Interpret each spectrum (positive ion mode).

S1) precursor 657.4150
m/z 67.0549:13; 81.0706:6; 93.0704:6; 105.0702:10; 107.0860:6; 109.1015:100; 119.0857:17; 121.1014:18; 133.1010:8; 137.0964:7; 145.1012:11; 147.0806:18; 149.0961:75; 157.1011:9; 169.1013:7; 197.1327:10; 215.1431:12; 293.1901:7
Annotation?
Composition C42H57O6+; not identified further. Class: Prenol lipids. Retention 615 s.
Chance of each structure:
  CC(=O)OC1CC(C)(C)C(=C=CC(=CC=CC(C)=CC=CC=C(C)C=CC=C(C)C(=O)CC23OC2(C)CC(O)CC3(C)C)CO)C(C)(O)C1 as [M+H-H2O]+ 0.23
  CC(=O)OC1CC(C)(C)C(=C=CC(C)=CC=CC(C)=CC=CC=C(C)C=CC=C(C#CC23OC2(C)CC(O)CC3(C)C)CO)C(C)(O)C1 as [M+H]+ 0.04
  other 0.73
Peak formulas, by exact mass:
  67.0549 C5H7+
  81.0706 C6H9+
  93.0704 C7H9+
  105.0702 C8H9+
  107.0860 C8H11+
  109.1015 C8H13+
  119.0857 C9H11+
  121.1014 C9H13+
  133.1010 C10H13+
  137.0964 C9H13O+
  145.1012 C11H13+
  147.0806 C10H11O+
  149.0961 C10H13O+
  157.1011 C12H13+
  169.1013 C13H13+
  197.1327 C15H17+
  215.1431 C15H19O+
  293.1901 C21H25O+

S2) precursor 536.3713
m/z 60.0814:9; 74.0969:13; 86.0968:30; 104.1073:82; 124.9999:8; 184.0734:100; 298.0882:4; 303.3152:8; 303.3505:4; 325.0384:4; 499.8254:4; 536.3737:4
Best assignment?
[M+H]+ of LPC 19:1, C27H54NO7P (rule-based lipid annotation). Retention 607 s.
Peak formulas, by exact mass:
  60.0814 C3H10N+
  74.0969 C4H12N+
  86.0968 C5H12N+
  104.1073 C5H14NO+
  124.9999 C2H6O4P+
  184.0734 C5H15NO4P+
  536.3737 C27H55NO7P+ precursor

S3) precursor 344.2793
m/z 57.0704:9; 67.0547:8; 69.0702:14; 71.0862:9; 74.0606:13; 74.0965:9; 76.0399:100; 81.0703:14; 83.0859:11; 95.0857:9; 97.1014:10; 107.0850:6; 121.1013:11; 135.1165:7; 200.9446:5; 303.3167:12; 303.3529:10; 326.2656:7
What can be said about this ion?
Composition C19H38NO4+; not identified further. Class: Carboxylic acids and derivatives. Retention 619 s.
Peak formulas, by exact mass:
  57.0704 C4H9+
  67.0547 C5H7+
  69.0702 C5H9+
  71.0862 C5H11+
  74.0606 C3H8NO+
  74.0965 C4H12N+
  76.0399 C2H6NO2+
  81.0703 C6H9+
  83.0859 C6H11+
  95.0857 C7H11+
  97.1014 C7H13+
  107.0850 C8H11+
  121.1013 C9H13+
  135.1165 C10H15+

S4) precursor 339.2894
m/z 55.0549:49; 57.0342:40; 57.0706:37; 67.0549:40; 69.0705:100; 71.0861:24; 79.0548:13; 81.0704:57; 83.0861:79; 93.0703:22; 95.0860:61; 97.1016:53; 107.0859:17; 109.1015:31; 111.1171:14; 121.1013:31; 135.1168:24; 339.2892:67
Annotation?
Composition C21H39O3+; not identified further. Class: Glycerolipids. Retention 611 s.
Peak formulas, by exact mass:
  55.0549 C4H7+
  57.0342 C3H5O+
  57.0706 C4H9+
  67.0549 C5H7+
  69.0705 C5H9+
  71.0861 C5H11+
  79.0548 C6H7+
  81.0704 C6H9+
  83.0861 C6H11+
  93.0703 C7H9+
  95.0860 C7H11+
  97.1016 C7H13+
  107.0859 C8H11+
  109.1015 C8H13+
  111.1171 C8H15+
  121.1013 C9H13+
  135.1168 C10H15+
  339.2892 C21H39O3+ precursor

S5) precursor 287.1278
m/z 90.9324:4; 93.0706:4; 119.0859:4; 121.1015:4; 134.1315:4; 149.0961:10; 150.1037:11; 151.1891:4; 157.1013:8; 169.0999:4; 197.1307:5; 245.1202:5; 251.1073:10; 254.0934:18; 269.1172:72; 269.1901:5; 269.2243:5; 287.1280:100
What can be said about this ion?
Composition C17H19O4+; not identified further. Retention 611 s.
Peak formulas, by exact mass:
  93.0706 C7H9+
  119.0859 C9H11+
  121.1015 C9H13+
  149.0961 C10H13O+
  150.1037 C10H14O+•
  157.1013 C12H13+
  251.1073 C17H15O2+ (2 H2O lost)
  269.1172 C17H17O3+ (H2O lost)
  287.1280 C17H19O4+ precursor

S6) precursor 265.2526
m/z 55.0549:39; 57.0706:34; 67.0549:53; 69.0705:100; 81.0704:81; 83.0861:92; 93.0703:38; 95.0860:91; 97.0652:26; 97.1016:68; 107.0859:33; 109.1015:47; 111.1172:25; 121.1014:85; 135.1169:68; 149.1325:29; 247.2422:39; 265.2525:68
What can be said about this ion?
Composition C18H33O+; not identified further. Class: Fatty Acyls. Retention 612 s.
Peak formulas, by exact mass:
  55.0549 C4H7+
  57.0706 C4H9+
  67.0549 C5H7+
  69.0705 C5H9+
  81.0704 C6H9+
  83.0861 C6H11+
  93.0703 C7H9+
  95.0860 C7H11+
  97.0652 C6H9O+
  97.1016 C7H13+
  107.0859 C8H11+
  109.1015 C8H13+
  111.1172 C8H15+
  121.1014 C9H13+
  135.1169 C10H15+
  149.1325 C11H17+
  247.2422 C18H31+ (H2O lost)
  265.2525 C18H33O+ precursor

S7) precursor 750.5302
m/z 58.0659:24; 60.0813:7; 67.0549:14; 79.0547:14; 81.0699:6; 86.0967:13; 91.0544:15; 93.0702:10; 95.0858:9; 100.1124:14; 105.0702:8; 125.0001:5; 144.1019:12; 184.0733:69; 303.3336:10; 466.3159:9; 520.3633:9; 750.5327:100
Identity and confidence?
Lipid: DGTS 36:9 (C46H71NO7, [M+H]+). Retention 620 s.
Peak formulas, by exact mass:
  58.0659 C3H8N+
  67.0549 C5H7+
  79.0547 C6H7+
  81.0699 C6H9+
  91.0544 C7H7+
  93.0702 C7H9+
  95.0858 C7H11+
  100.1124 C6H14N+
  105.0702 C8H9+
  144.1019 C7H14NO2+
  520.3633 C30H50NO6+
  750.5327 C46H72NO7+ precursor

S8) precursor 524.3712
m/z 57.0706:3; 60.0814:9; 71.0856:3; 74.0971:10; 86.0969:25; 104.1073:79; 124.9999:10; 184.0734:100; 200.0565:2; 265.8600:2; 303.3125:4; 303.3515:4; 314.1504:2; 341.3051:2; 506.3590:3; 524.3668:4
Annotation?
Lipid: LPC 18:0 (C26H54NO7P, [M+H]+). The spectrum gives chain length, not branching or attachment site. Retention 617 s.
Peak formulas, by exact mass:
  60.0814 C3H10N+
  74.0971 C4H12N+
  86.0969 C5H12N+
  104.1073 C5H14NO+
  124.9999 C2H6O4P+
  184.0734 C5H15NO4P+
  524.3668 C26H55NO7P+ precursor

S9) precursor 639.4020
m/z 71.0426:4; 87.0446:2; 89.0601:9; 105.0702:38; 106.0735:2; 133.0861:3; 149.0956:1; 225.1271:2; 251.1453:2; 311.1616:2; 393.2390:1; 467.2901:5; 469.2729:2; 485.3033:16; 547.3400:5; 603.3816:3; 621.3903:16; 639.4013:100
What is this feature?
Composition C40H56NaO5+; not identified further. This ion alone may not settle the call. Retention 618 s.
Peak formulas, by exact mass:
  87.0446 C4H7O2+
  105.0702 C8H9+
  225.1271 C16H17O+
  469.2729 C30H38NaO3+
  485.3033 C31H42NaO3+
  547.3400 C33H48NaO5+ (C7H8 lost)
  639.4013 C40H56NaO5+ precursor

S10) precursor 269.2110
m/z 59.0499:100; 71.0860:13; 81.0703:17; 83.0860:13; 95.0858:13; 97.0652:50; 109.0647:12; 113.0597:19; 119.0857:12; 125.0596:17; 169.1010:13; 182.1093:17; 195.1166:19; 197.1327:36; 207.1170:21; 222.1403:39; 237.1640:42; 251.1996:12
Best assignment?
Composition C16H29O3+; not identified further. Retention 609 s.
Chance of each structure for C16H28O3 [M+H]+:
  COC(C)(C)CCCC(C)CC=CC(C)=CC(=O)O 0.14
  COC(C)C1CCC(CCC=CCCC(C)C=O)O1 0.09
  CCC(C)C1OC(C(C)C(O)CC)=C(C)C(=O)C1C 0.05
  other 0.72
Peak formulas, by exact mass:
  59.0499 C3H7O+
  71.0860 C5H11+
  81.0703 C6H9+
  83.0860 C6H11+
  95.0858 C7H11+
  97.0652 C6H9O+
  109.0647 C7H9O+
  113.0597 C6H9O2+
  119.0857 C9H11+
  125.0596 C7H9O2+

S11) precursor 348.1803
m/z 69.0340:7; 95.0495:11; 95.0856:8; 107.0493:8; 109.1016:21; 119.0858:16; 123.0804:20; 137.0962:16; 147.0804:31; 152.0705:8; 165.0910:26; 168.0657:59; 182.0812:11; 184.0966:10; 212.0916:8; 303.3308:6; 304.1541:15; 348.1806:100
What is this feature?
Likely formula C19H25NO5 ([M+H]+, ion C19H26NO5+). Retention 619 s.
Peak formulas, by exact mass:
  69.0340 C4H5O+
  95.0495 C6H7O+
  95.0856 C7H11+
  107.0493 C7H7O+
  109.1016 C8H13+
  119.0858 C9H11+
  123.0804 C8H11O+
  137.0962 C9H13O+
  147.0804 C10H11O+
  152.0705 C8H10NO2+
  165.0910 C10H13O2+
  168.0657 C8H10NO3+
  182.0812 C9H12NO3+
  184.0966 C9H14NO3+
  212.0916 C10H14NO4+
  348.1806 C19H26NO5+ precursor

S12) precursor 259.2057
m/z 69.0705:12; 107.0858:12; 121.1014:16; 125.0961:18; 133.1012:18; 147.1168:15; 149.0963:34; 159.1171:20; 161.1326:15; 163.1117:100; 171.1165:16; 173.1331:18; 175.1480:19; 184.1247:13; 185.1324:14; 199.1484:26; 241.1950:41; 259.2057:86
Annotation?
Composition C18H27O+; not identified further. Retention 613 s.
Peak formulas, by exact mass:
  69.0705 C5H9+
  107.0858 C8H11+
  121.1014 C9H13+
  125.0961 C8H13O+
  133.1012 C10H13+
  147.1168 C11H15+
  149.0963 C10H13O+
  159.1171 C12H15+
  161.1326 C12H17+ (C6H10O lost)
  163.1117 C11H15O+ (C7H12 lost)
  171.1165 C13H15+ (C5H12O lost)
  173.1331 C13H17+ (C5H10O lost)
  175.1480 C13H19+ (C5H8O lost)
  184.1247 C14H16+•
  185.1324 C14H17+ (C4H10O lost)
  199.1484 C15H19+ (C3H8O lost)
  241.1950 C18H25+ (H2O lost)
  259.2057 C18H27O+ precursor

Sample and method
Source given for the study: environmental samples
MS platform: Q Exactive HF
Preparation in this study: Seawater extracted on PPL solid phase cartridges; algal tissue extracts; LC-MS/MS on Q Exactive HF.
Sample: setting: kelp forest site 1; material: algal tissue extract
Project: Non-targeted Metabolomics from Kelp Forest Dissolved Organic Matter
